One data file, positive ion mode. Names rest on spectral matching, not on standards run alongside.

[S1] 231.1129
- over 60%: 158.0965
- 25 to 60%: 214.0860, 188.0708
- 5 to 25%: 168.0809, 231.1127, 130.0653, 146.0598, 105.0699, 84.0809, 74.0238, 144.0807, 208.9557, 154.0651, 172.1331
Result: Tetrahydroharman-3-carboxylic acid, C13H14N2O2, [M+H]+, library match (level 2). SMILES CC1NC(C(=O)O)Cc2c1[nH]c1ccccc21. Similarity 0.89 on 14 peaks. Observed at 2.2 min.
Assigned peaks: m/z 74.0238 C2H4NO2+ | m/z 130.0653 C9H8N+ indolylmethyl (quinolinium) | m/z 144.0807 C10H10N+ | m/z 146.0598 C9H8NO+ | m/z 154.0651 C11H8N+ | m/z 158.0965 C11H12N+ | m/z 168.0809 C12H10N+ | m/z 188.0708 C11H10NO2+ | m/z 214.0860 C13H12NO2+ | m/z 231.1127 C13H15N2O2+ precursor

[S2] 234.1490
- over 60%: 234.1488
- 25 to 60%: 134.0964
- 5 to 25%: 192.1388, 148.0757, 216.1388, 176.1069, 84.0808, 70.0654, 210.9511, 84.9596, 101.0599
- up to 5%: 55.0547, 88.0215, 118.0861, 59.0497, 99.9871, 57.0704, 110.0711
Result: Ion formula probably C14H20NO2+. Confidence 0.76. Observed at 2.2 min.
Assigned peaks: m/z 55.0547 C4H7+ | m/z 57.0704 C4H9+ | m/z 59.0497 C3H7O+ | m/z 70.0654 C4H8N+ | m/z 84.0808 C5H10N+ | m/z 101.0599 C5H9O2+ | m/z 118.0861 C5H12NO2+ | m/z 134.0964 C9H12N+ | m/z 148.0757 C9H10NO+ | m/z 176.1069 C11H14NO+ | m/z 192.1388 C12H18NO+ | m/z 216.1388 C14H18NO+ | m/z 234.1488 C14H20NO2+ precursor

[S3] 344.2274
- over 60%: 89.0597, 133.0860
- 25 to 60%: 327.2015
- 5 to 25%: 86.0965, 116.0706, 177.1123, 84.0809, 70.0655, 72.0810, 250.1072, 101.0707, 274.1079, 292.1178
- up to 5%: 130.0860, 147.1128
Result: The ion is C14H34NO8+. Likely class: Organooxygen compounds. Confidence 1.00. Observed at 2.2 min.
Assigned peaks: m/z 89.0597 C4H9O2+ | m/z 133.0860 C6H13O3+ | m/z 177.1123 C8H17O4+ | m/z 327.2015 C14H31O8+

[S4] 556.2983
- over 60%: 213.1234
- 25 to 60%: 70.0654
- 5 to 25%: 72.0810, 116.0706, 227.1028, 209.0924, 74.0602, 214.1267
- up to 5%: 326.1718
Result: C25H42N5O9+; most likely C25H41N5O9 as [M+H]+. No structure assigned. Likely class: Polypeptides. Confidence 0.99. Observed at 2.3 min.
Assigned peaks: m/z 70.0654 C4H8N+ | m/z 72.0810 C4H10N+ | m/z 74.0602 C3H8NO+ | m/z 116.0706 C5H10NO2+ | m/z 209.0924 C10H13N2O3+ | m/z 213.1234 C10H17N2O3+ | m/z 227.1028 C10H15N2O4+ | m/z 326.1718 C15H24N3O5+
Structure candidates for C25H41N5O9 [M+H]+, most likely first: CC(=O)NC(C(=O)NC(C(=O)NC(C(=O)N1CCCC1C(=O)N1CCCC1C(=O)O)C(C)C)C(C)O)C(C)O (in silico) 0.20 | other 0.80

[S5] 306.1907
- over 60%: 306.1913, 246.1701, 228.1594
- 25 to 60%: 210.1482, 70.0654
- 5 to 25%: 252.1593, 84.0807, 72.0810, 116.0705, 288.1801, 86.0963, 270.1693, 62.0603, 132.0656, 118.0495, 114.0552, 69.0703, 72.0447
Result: C14H28NO6+; most likely C14H27NO6 as [M+H]+. No structure assigned. Confidence 0.86. Observed at 2.3 min.
Assigned peaks: m/z 62.0603 C2H8NO+ | m/z 69.0703 C5H9+ | m/z 70.0654 C4H8N+ | m/z 72.0447 C3H6NO+ | m/z 72.0810 C4H10N+ | m/z 84.0807 C5H10N+ | m/z 86.0963 C5H12N+ | m/z 114.0552 C5H8NO2+ | m/z 116.0705 C5H10NO2+ | m/z 118.0495 C4H8NO3+ | m/z 132.0656 C5H10NO3+ | m/z 210.1482 C12H20NO2+ | m/z 228.1594 C12H22NO3+ | m/z 246.1701 C12H24NO4+ | m/z 252.1593 C14H22NO3+ | m/z 270.1693 C14H24NO4+ | m/z 288.1801 C14H26NO5+ | m/z 306.1913 C14H28NO6+ precursor

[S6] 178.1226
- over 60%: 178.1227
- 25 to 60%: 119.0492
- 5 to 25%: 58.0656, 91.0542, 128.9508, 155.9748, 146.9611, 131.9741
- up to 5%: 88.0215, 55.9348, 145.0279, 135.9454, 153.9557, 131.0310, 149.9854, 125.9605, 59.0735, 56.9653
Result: The ion is C11H16NO+. Confidence 1.00. Observed at 2.3 min.
Assigned peaks: m/z 58.0656 C3H8N+ | m/z 91.0542 C7H7+ | m/z 119.0492 C8H7O+ | m/z 178.1227 C11H16NO+ precursor
Structure candidates for C11H16NO [M]+, most likely first: (2-formylphenyl)methyl-trimethylazanium, C[N+](C)(C)Cc1ccccc1C=O 0.28 | trimethyl(phenacyl)azanium, C[N+](C)(C)CC(=O)c1ccccc1 0.17 | (3-formylphenyl)methyl-trimethylazanium, C[N+](C)(C)Cc1cccc(C=O)c1 0.11 | (4-formylphenyl)methyl-trimethylazanium, C[N+](C)(C)Cc1ccc(C=O)cc1 0.07 | other 0.37

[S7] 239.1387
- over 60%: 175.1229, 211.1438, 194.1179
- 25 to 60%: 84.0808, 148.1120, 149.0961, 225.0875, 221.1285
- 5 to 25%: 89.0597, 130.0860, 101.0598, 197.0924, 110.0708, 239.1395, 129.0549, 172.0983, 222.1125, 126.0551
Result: The ion is C12H19N2O3+. Likely class: Carboxylic acids and derivatives. Confidence 0.98. Observed at 2.3 min.
Assigned peaks: m/z 84.0808 C5H10N+ | m/z 101.0598 C5H9O2+ | m/z 126.0551 C6H8NO2+ | m/z 129.0549 C6H9O3+ | m/z 130.0860 C6H12NO2+ | m/z 148.1120 C10H14N+ | m/z 149.0961 C10H13O+ | m/z 175.1229 C11H15N2+ | m/z 194.1179 C11H16NO2+ | m/z 197.0924 C9H13N2O3+ | m/z 211.1438 C11H19N2O2+ | m/z 221.1285 C12H17N2O2+ | m/z 222.1125 C12H16NO3+ | m/z 239.1395 C12H19N2O3+ precursor

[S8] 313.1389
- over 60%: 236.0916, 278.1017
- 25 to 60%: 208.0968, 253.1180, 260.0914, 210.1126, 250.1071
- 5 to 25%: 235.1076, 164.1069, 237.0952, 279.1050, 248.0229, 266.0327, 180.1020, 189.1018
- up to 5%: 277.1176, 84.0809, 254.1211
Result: The ion is C14H21N2O6+. Confidence 0.99. Observed at 2.3 min.
Assigned peaks: m/z 164.1069 C10H14NO+ | m/z 180.1020 C10H14NO2+ | m/z 189.1018 C11H13N2O+ | m/z 208.0968 C11H14NO3+ | m/z 210.1126 C11H16NO3+ | m/z 235.1076 C12H15N2O3+ | m/z 236.0916 C12H14NO4+ | m/z 250.1071 C13H16NO4+ | m/z 253.1180 C12H17N2O4+ | m/z 260.0914 C14H14NO4+ | m/z 277.1176 C14H17N2O4+ | m/z 278.1017 C14H16NO5+

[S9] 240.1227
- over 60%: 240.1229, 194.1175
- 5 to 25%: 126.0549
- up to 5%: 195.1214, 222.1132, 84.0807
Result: C12H18NO4+; most likely C12H17NO4 as [M+H]+. No structure assigned. Confidence 0.99. Observed at 2.3 min.
Assigned peaks: m/z 84.0807 C5H10N+ | m/z 126.0549 C6H8NO2+ | m/z 194.1175 C11H16NO2+ | m/z 222.1132 C12H16NO3+ | m/z 240.1229 C12H18NO4+ precursor

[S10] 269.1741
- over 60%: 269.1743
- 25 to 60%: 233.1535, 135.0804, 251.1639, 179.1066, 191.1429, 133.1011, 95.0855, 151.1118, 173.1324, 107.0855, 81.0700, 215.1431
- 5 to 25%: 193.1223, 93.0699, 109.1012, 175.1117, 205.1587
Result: C15H25O4+; most likely C15H24O4 as [M+H]+. No structure assigned. Confidence 0.89. Observed at 2.3 min.
Assigned peaks: m/z 81.0700 C6H9+ | m/z 93.0699 C7H9+ | m/z 95.0855 C7H11+ | m/z 107.0855 C8H11+ | m/z 109.1012 C8H13+ | m/z 133.1011 C10H13+ | m/z 135.0804 C9H11O+ | m/z 151.1118 C10H15O+ | m/z 173.1324 C13H17+ | m/z 175.1117 C12H15O+ | m/z 179.1066 C11H15O2+ | m/z 191.1429 C13H19O+ | m/z 193.1223 C12H17O2+ | m/z 205.1587 C14H21O+ | m/z 215.1431 C15H19O+ | m/z 233.1535 C15H21O2+ | m/z 251.1639 C15H23O3+ | m/z 269.1743 C15H25O4+ precursor
Structure candidates for C15H24O4 [M+H]+, most likely first: Deoxydihydro-artemisinin, CC1CCC2C(C)C(O)OC3OC4(C)CCC1C32O4 0.10 | CC1CCC2C(C)COC3OC4(C)CCC1C32OO4 0.03 | other 0.87

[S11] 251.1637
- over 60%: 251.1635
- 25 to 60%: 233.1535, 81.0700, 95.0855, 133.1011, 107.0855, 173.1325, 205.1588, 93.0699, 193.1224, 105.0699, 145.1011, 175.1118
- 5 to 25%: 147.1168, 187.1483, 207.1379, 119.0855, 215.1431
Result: The ion is C15H23O3+. Confidence 1.00. Observed at 2.3 min.
Assigned peaks: m/z 81.0700 C6H9+ | m/z 93.0699 C7H9+ | m/z 95.0855 C7H11+ | m/z 105.0699 C8H9+ | m/z 107.0855 C8H11+ | m/z 119.0855 C9H11+ | m/z 133.1011 C10H13+ | m/z 145.1011 C11H13+ | m/z 147.1168 C11H15+ | m/z 173.1325 C13H17+ | m/z 175.1118 C12H15O+ | m/z 187.1483 C14H19+ | m/z 193.1224 C12H17O2+ | m/z 205.1588 C14H21O+ | m/z 207.1379 C13H19O2+ | m/z 215.1431 C15H19O+ | m/z 233.1535 C15H21O2+ | m/z 251.1635 C15H23O3+ precursor

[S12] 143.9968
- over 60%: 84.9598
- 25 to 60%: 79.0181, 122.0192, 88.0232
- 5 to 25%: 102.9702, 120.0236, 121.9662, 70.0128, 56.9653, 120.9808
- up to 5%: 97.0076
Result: Not annotated. Observed at 2.4 min.

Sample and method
Species: Mus musculus
Mass spectrometer: Q Exactive
Preparation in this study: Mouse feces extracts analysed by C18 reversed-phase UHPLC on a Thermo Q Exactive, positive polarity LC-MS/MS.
Genotype: wild type
Medium: normal chow diet
Material: feces
Title: SEED - Fpr1
Repository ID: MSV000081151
